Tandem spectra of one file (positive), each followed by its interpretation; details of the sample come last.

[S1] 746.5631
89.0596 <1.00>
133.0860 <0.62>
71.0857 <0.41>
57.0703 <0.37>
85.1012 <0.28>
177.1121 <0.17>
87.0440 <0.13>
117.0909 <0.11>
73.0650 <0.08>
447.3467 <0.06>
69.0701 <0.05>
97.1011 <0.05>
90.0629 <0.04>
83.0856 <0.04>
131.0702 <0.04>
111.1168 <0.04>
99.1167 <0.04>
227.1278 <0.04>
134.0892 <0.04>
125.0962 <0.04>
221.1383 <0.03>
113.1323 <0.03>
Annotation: Ion C37H80NO13+, likely [M+NH4]+ of C37H76O13; structure open. Likely class: Organooxygen compounds. Elutes at 323 s.
Fragment ions: 57.0703 C4H9+; 69.0701 C5H9+; 71.0857 C5H11+; 73.0650 C4H9O+; 83.0856 C6H11+; 85.1012 C6H13+; 87.0440 C4H7O2+; 89.0596 C4H9O2+; 97.1011 C7H13+; 117.0909 C6H13O2+; 133.0860 C6H13O3+; 177.1121 C8H17O4+
Structure candidates for C37H76O13 [M+NH4]+, most likely first: 30% CCCCCCCCCCCCCOCCOCCOCCOCCOCCOCCOCCOCCOCCOCCOCCOCCO; 6% CC(C)CCCCCCCCCCOCCOCCOCCOCCOCCOCCOCCOCCOCCOCCOCCOCCO; 64% not listed

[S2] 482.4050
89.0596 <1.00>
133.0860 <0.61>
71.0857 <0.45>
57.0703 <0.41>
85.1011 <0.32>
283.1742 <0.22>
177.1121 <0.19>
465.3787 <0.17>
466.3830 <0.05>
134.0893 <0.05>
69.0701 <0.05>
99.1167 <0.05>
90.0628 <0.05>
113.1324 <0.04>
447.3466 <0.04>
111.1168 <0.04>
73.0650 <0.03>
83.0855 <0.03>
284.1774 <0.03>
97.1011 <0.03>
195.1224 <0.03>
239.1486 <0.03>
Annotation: Ion C25H56NO7+, likely [M+NH4]+ of C25H52O7; structure open. Likely class: Organooxygen compounds. Elutes at 326 s.
Fragment ions: 57.0703 C4H9+; 69.0701 C5H9+; 71.0857 C5H11+; 85.1011 C6H13+; 99.1167 C7H15+; 113.1324 C8H17+; 283.1742 C12H27O7+; 465.3787 C25H53O7+ loss of NH3
Structure candidates for C25H52O7 [M+NH4]+, most likely first: 30% CCCCCCCCCCCCCOCCOCCOCCOCCOCCOCCO; 11% CC(C)CCCCCCCCCCOCCOCCOCCOCCOCCOCCO; 59% not listed

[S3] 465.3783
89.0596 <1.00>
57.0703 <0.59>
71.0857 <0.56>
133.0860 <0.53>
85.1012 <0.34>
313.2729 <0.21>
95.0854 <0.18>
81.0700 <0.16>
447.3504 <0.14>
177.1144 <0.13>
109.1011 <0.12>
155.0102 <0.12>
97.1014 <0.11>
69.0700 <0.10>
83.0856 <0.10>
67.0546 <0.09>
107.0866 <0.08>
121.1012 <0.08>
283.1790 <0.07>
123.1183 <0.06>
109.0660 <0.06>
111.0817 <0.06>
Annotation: Ion C25H53O7+, likely [M+H]+ of C25H52O7; structure open. Likely class: Organooxygen compounds. Elutes at 326 s.
Fragment ions: 57.0703 C4H9+; 67.0546 C5H7+; 69.0700 C5H9+; 71.0857 C5H11+; 81.0700 C6H9+; 83.0856 C6H11+; 85.1012 C6H13+; 95.0854 C7H11+; 97.1014 C7H13+; 109.1011 C8H13+; 121.1012 C9H13+
Structure candidates for C25H52O7 [M+H]+, most likely first: 30% CCCCCCCCCCCCCOCCOCCOCCOCCOCCOCCO; 12% CC(C)CCCCCCCCCCOCCOCCOCCOCCOCCOCCO; 58% not listed

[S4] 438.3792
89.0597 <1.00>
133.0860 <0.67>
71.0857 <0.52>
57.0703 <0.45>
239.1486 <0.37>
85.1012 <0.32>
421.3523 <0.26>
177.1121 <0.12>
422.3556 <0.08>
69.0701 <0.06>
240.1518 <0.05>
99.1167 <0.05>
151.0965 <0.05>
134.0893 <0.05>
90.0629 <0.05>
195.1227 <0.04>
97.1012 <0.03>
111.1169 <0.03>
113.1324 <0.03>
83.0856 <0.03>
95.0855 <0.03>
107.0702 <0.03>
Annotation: Ion C23H52NO6+, likely [M+NH4]+ of C23H48O6; structure open. Likely class: Organooxygen compounds. Elutes at 327 s.
Fragment ions: 57.0703 C4H9+; 69.0701 C5H9+; 71.0857 C5H11+; 85.1012 C6H13+; 99.1167 C7H15+; 151.0965 C6H15O4+; 239.1486 C10H23O6+; 421.3523 C23H49O6+ loss of NH3
Structure candidates for C23H48O6 [M+NH4]+, most likely first: 30% 2-[2-[2-[2-(2-tridecoxyethoxy)ethoxy]ethoxy]ethoxy]ethanol, CCCCCCCCCCCCCOCCOCCOCCOCCOCCO; 70% not listed

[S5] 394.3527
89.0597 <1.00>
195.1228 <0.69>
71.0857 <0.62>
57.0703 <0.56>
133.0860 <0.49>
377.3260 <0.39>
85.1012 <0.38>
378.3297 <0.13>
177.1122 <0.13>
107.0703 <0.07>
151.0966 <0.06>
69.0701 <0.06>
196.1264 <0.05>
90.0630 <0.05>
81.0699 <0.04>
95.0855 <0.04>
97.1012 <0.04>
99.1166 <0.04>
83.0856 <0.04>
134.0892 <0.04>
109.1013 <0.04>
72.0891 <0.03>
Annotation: Ion C21H48NO5+, likely [M+NH4]+ of C21H44O5; structure open. Likely class: Organooxygen compounds. Elutes at 327 s.
Fragment ions: 57.0703 C4H9+; 69.0701 C5H9+; 71.0857 C5H11+; 81.0699 C6H9+; 85.1012 C6H13+; 95.0855 C7H11+; 97.1012 C7H13+; 99.1166 C7H15+; 107.0703 C4H11O3+; 151.0966 C6H15O4+; 195.1228 C8H19O5+; 377.3260 C21H45O5+ loss of NH3
Structure candidates for C21H44O5 [M+NH4]+, most likely first: 30% 2-[2-[2-(2-tridecoxyethoxy)ethoxy]ethoxy]ethanol, CCCCCCCCCCCCCOCCOCCOCCOCCO; 5% 2-[2-[2-[2-(11-methyldodecoxy)ethoxy]ethoxy]ethoxy]ethanol, CC(C)CCCCCCCCCCOCCOCCOCCOCCO; 65% not listed

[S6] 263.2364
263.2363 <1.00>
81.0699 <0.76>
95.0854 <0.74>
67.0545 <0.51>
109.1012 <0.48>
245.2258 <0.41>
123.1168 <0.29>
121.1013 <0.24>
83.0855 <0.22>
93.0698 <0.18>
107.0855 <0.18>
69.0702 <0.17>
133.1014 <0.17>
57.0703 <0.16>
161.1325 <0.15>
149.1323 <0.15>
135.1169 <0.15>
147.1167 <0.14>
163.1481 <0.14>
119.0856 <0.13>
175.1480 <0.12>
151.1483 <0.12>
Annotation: Ion formula C18H31O+; adduct and structure open. Likely class: Fatty Acyls. Elutes at 327 s.
Fragment ions: 57.0703 C4H9+; 67.0545 C5H7+; 69.0702 C5H9+; 81.0699 C6H9+; 83.0855 C6H11+; 93.0698 C7H9+; 95.0854 C7H11+; 107.0855 C8H11+; 109.1012 C8H13+; 119.0856 C9H11+; 121.1013 C9H13+; 123.1168 C9H15+; 133.1014 C10H13+; 135.1169 C10H15+; 147.1167 C11H15+; 149.1323 C11H17+; 151.1483 C11H19+; 161.1325 C12H17+; 163.1481 C12H19+; 175.1480 C13H19+ loss of C5H12O; 245.2258 C18H29+ loss of H2O; 263.2363 precursor

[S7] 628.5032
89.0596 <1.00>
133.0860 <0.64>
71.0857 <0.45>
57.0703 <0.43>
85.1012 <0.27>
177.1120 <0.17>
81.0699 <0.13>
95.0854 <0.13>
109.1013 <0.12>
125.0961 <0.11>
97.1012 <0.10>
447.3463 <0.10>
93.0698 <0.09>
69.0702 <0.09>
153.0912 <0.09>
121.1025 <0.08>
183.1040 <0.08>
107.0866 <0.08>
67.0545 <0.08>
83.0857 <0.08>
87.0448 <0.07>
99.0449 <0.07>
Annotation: Ion C32H70NO10+, likely [M+NH4]+ of C32H66O10; structure open. Likely class: Organooxygen compounds. Elutes at 330 s.
Fragment ions: 57.0703 C4H9+; 67.0545 C5H7+; 69.0702 C5H9+; 71.0857 C5H11+; 81.0699 C6H9+; 83.0857 C6H11+; 85.1012 C6H13+; 87.0448 C4H7O2+; 89.0596 C4H9O2+; 93.0698 C7H9+; 95.0854 C7H11+; 97.1012 C7H13+; 99.0449 C5H7O2+; 109.1013 C8H13+; 125.0961 C8H13O+; 133.0860 C6H13O3+; 153.0912 C9H13O2+; 177.1120 C8H17O4+
Structure candidates for C32H66O10 [M+NH4]+, most likely first: 50% CCCCCCCCCCCCCCOCCOCCOCCOCCOCCOCCOCCOCCOCCO; 50% not listed

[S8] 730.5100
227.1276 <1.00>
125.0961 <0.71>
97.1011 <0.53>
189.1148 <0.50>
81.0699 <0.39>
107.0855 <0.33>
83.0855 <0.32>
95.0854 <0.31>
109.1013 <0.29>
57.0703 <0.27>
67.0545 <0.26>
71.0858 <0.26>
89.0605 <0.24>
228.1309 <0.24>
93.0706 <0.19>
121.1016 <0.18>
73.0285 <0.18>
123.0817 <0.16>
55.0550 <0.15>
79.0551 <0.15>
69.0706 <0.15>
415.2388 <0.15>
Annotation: Ion formula C39H72NO11+; adduct and structure open. Elutes at 331 s.
Fragment ions: 55.0550 C4H7+; 57.0703 C4H9+; 67.0545 C5H7+; 69.0706 C5H9+; 71.0858 C5H11+; 73.0285 C3H5O2+; 79.0551 C6H7+; 81.0699 C6H9+; 83.0855 C6H11+; 93.0706 C7H9+; 95.0854 C7H11+; 97.1011 C7H13+; 107.0855 C8H11+; 109.1013 C8H13+; 121.1016 C9H13+; 125.0961 C8H13O+; 189.1148 C12H15NO+•; 227.1276 C12H19O4+

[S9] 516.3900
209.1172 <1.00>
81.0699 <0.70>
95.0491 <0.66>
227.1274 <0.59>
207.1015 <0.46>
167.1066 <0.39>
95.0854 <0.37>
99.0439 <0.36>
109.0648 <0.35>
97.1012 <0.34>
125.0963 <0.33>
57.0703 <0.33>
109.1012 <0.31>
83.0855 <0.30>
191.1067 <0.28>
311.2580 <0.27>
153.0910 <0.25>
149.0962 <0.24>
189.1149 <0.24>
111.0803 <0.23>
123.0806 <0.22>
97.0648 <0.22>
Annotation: Ion formula C28H54NO7+; adduct and structure open. Elutes at 334 s.
Fragment ions: 57.0703 C4H9+; 81.0699 C6H9+; 83.0855 C6H11+; 95.0491 C6H7O+; 95.0854 C7H11+; 97.0648 C6H9O+; 97.1012 C7H13+; 99.0439 C5H7O2+; 109.0648 C7H9O+; 109.1012 C8H13+; 111.0803 C7H11O+; 123.0806 C8H11O+; 125.0963 C8H13O+; 149.0962 C10H13O+; 153.0910 C9H13O2+; 167.1066 C10H15O2+; 189.1149 C12H15NO+•; 191.1067 C12H15O2+; 207.1015 C12H15O3+; 209.1172 C12H17O3+; 227.1274 C12H19O4+; 311.2580 C19H35O3+

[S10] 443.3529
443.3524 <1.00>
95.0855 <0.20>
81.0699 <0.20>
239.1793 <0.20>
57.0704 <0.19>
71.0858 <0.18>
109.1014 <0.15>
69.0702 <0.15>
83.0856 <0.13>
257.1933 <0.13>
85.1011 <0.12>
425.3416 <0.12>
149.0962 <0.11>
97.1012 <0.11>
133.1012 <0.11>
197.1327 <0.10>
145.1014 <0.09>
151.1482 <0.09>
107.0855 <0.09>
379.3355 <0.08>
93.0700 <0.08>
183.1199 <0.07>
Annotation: Ion C29H47O3+, likely [M+H]+ of C29H46O3; structure open. Elutes at 335 s.
Fragment ions: 57.0704 C4H9+; 69.0702 C5H9+; 71.0858 C5H11+; 81.0699 C6H9+; 83.0856 C6H11+; 85.1011 C6H13+; 93.0700 C7H9+; 95.0855 C7H11+; 97.1012 C7H13+; 107.0855 C8H11+; 109.1014 C8H13+; 133.1012 C10H13+; 145.1014 C11H13+; 149.0962 C10H13O+; 151.1482 C11H19+; 197.1327 C15H17+; 239.1793 C18H23+; 379.3355 C28H43+ loss of CH2O2 + H2O; 425.3416 C29H45O2+ loss of H2O; 443.3524 precursor

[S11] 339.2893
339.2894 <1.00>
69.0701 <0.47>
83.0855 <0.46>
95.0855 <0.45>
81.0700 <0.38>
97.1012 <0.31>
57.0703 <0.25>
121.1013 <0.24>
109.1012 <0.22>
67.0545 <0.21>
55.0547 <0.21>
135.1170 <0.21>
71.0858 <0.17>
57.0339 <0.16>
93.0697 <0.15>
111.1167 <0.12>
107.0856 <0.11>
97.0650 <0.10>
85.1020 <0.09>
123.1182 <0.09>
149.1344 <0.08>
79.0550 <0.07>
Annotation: Ion formula C21H39O3+; adduct and structure open. Likely class: Glycerolipids. Elutes at 335 s.
Fragment ions: 55.0547 C4H7+; 57.0339 C3H5O+; 57.0703 C4H9+; 67.0545 C5H7+; 69.0701 C5H9+; 71.0858 C5H11+; 79.0550 C6H7+; 81.0700 C6H9+; 83.0855 C6H11+; 85.1020 C6H13+; 93.0697 C7H9+; 95.0855 C7H11+; 97.0650 C6H9O+; 97.1012 C7H13+; 107.0856 C8H11+; 109.1012 C8H13+; 111.1167 C8H15+; 121.1013 C9H13+; 135.1170 C10H15+; 339.2894 precursor

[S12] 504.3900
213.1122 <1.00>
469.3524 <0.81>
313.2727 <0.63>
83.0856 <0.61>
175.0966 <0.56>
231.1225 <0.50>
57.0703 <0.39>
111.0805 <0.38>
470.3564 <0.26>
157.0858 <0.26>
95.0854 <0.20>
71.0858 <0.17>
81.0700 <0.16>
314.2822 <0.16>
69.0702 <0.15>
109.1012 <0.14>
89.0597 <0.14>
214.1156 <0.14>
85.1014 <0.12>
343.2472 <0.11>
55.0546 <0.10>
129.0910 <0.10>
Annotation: Ion C27H54NO7+, likely [M+NH4]+ of C27H50O7; structure open. Elutes at 340 s.
Fragment ions: 55.0546 C4H7+; 57.0703 C4H9+; 69.0702 C5H9+; 71.0858 C5H11+; 81.0700 C6H9+; 83.0856 C6H11+; 85.1014 C6H13+; 95.0854 C7H11+; 109.1012 C8H13+; 111.0805 C7H11O+; 129.0910 C7H13O2+; 157.0858 C8H13O3+; 175.0966 C8H15O4+; 213.1122 C11H17O4+; 231.1225 C11H19O5+; 313.2727 C19H37O3+; 343.2472 C19H35O5+; 469.3524 C27H49O6+ loss of H2O + NH3

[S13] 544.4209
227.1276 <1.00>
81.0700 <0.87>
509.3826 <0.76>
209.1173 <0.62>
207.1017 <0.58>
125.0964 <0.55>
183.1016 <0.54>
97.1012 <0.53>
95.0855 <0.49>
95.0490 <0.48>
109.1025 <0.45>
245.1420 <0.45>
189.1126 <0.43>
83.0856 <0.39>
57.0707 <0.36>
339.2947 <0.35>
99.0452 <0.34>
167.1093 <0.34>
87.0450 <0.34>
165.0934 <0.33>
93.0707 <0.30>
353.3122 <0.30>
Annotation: Ion formula C30H58NO7+; adduct and structure open. Elutes at 344 s.
Fragment ions: 57.0707 C4H9+; 81.0700 C6H9+; 83.0856 C6H11+; 87.0450 C4H7O2+; 93.0707 C7H9+; 95.0490 C6H7O+; 95.0855 C7H11+; 97.1012 C7H13+; 125.0964 C8H13O+; 183.1016 C10H15O3+; 189.1126 C9H17O4+; 207.1017 C12H15O3+; 209.1173 C12H17O3+; 227.1276 C12H19O4+; 245.1420 C15H19NO2+•; 509.3826 C30H53O6+ loss of H2O + NH3

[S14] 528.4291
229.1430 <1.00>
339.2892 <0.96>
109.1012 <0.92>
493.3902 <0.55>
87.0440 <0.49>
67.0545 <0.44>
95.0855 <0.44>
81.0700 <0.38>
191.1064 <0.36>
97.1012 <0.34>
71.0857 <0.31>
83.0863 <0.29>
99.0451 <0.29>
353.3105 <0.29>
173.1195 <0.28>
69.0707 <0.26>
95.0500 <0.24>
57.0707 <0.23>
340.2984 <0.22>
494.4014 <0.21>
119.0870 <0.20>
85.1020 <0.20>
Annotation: Ion formula C30H58NO6+; adduct and structure open. Likely class: Glycerolipids. Elutes at 350 s.
Fragment ions: 57.0707 C4H9+; 67.0545 C5H7+; 69.0707 C5H9+; 71.0857 C5H11+; 81.0700 C6H9+; 83.0863 C6H11+; 85.1020 C6H13+; 87.0440 C4H7O2+; 95.0500 C6H7O+; 95.0855 C7H11+; 97.1012 C7H13+; 109.1012 C8H13+; 173.1195 C12H15N+•; 191.1064 C12H15O2+; 229.1430 C12H21O4+; 339.2892 C21H39O3+; 493.3902 C30H53O5+ loss of H2O + NH3

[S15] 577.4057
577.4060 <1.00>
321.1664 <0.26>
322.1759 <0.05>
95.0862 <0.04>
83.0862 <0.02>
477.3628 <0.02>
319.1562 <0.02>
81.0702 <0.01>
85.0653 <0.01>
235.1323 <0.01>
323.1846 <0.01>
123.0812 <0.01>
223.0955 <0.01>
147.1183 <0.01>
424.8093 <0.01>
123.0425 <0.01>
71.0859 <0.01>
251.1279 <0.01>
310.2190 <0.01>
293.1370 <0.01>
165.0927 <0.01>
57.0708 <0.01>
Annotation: Ion C32H58NaO7+, likely [M+Na]+ of C32H58O7; structure open. Elutes at 351 s.
Fragment ions: 71.0859 C5H11+; 81.0702 C6H9+; 83.0862 C6H11+; 85.0653 C5H9O+; 95.0862 C7H11+; 123.0425 C5H8NaO2+; 123.0812 C8H11O+; 223.0955 C12H15O4+; 235.1323 C14H19O3+; 251.1279 C14H19O4+; 321.1664 C16H26NaO5+; 577.4060 precursor

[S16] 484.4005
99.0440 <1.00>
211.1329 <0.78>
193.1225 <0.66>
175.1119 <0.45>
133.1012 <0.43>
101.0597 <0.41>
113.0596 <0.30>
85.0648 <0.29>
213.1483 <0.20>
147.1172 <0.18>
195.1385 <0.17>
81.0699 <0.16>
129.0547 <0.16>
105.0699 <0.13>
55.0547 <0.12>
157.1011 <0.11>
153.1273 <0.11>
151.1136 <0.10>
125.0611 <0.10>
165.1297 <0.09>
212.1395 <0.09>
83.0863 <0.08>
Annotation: Ion C28H54NO5+, likely [M+NH4]+ of C28H50O5; structure open. Elutes at 353 s.
Fragment ions: 55.0547 C4H7+; 81.0699 C6H9+; 83.0863 C6H11+; 85.0648 C5H9O+; 99.0440 C5H7O2+; 101.0597 C5H9O2+; 105.0699 C8H9+; 113.0596 C6H9O2+; 129.0547 C6H9O3+; 133.1012 C10H13+; 147.1172 C11H15+; 153.1273 C10H17O+; 157.1011 C12H13+; 175.1119 C12H15O+; 193.1225 C12H17O2+; 195.1385 C12H19O2+; 211.1329 C12H19O3+; 213.1483 C12H21O3+

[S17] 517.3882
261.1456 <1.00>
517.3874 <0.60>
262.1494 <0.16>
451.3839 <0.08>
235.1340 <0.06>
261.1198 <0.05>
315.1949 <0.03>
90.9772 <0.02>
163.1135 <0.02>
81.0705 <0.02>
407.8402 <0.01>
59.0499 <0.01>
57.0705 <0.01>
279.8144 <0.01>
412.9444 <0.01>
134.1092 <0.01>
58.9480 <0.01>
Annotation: Ion C30H54NaO5+, likely [M+Na]+ of C30H54O5; structure open. Elutes at 356 s.
Fragment ions: 235.1340 C14H19O3+; 261.1456 C14H22NaO3+; 517.3874 precursor

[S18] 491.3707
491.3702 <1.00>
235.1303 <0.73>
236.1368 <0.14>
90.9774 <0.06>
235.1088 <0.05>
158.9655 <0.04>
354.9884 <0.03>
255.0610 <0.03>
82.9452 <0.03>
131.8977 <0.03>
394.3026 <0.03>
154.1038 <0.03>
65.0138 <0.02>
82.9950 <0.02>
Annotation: Ion C28H52NaO5+, likely [M+Na]+ of C28H52O5; structure open. Elutes at 359 s.
Fragment ions: 235.1303 C12H20NaO3+; 491.3702 precursor

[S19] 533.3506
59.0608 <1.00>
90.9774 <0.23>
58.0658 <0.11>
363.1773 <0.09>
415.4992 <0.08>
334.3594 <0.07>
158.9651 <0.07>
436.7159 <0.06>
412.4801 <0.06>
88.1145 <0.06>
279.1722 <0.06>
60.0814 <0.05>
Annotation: Ion formula C30H50N2O4P+; adduct and structure open. Another ion of the same compound would help confirm this. Elutes at 386 s.
Fragment ions: 58.0658 C3H8N+; 59.0608 C2H7N2+; 60.0814 C3H10N+; 279.1722 C13H28O4P+

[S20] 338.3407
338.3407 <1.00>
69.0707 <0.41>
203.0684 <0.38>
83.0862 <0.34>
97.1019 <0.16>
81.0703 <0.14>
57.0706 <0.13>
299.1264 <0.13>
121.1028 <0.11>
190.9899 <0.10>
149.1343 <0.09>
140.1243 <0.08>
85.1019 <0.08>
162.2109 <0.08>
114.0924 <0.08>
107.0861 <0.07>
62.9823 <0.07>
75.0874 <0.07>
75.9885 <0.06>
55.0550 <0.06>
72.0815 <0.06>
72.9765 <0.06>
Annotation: Ion formula C22H44NO+; adduct and structure open. Elutes at 391 s.
Fragment ions: 55.0550 C4H7+; 57.0706 C4H9+; 69.0707 C5H9+; 72.0815 C4H10N+; 81.0703 C6H9+; 83.0862 C6H11+; 85.1019 C6H13+; 97.1019 C7H13+; 107.0861 C8H11+; 338.3407 precursor

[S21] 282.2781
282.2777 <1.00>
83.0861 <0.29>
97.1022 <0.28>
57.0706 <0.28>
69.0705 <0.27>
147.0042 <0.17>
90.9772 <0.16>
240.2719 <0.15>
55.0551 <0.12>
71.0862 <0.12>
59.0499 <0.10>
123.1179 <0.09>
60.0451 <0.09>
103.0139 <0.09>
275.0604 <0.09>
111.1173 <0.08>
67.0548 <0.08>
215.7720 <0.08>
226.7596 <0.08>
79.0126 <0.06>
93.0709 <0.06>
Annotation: Ion formula C18H36NO+; adduct and structure open. May be an in-source fragment. Elutes at 438 s.
Fragment ions: 55.0551 C4H7+; 57.0706 C4H9+; 59.0499 C3H7O+; 60.0451 C2H6NO+; 67.0548 C5H7+; 69.0705 C5H9+; 71.0862 C5H11+; 83.0861 C6H11+; 97.1022 C7H13+; 111.1173 C8H15+; 282.2777 precursor

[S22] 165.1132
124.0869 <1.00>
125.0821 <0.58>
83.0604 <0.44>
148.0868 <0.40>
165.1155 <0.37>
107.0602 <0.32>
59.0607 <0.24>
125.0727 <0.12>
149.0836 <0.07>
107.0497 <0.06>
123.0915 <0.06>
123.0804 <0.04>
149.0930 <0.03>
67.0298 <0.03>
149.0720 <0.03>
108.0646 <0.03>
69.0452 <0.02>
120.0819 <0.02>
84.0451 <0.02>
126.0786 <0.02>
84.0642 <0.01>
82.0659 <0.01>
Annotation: Ion formula C8H13N4+; adduct and structure open. Elutes at 459 s.
Fragment ions: 59.0607 C2H7N2+; 83.0604 C4H7N2+ loss of C4H6N2; 107.0602 C6H7N2+ loss of C2H6N2; 123.0915 C7H11N2+ loss of CH2N2; 124.0869 C6H10N3+ loss of C2H3N; 125.0821 C5H9N4+ loss of C3H4; 148.0868 C8H10N3+ loss of NH3

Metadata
Organism: Homo sapiens
Mass spectrometer: Q Exactive
Preparation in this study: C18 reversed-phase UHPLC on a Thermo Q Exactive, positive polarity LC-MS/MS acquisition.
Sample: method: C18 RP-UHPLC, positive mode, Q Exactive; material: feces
Data set: ONR HumanStudy
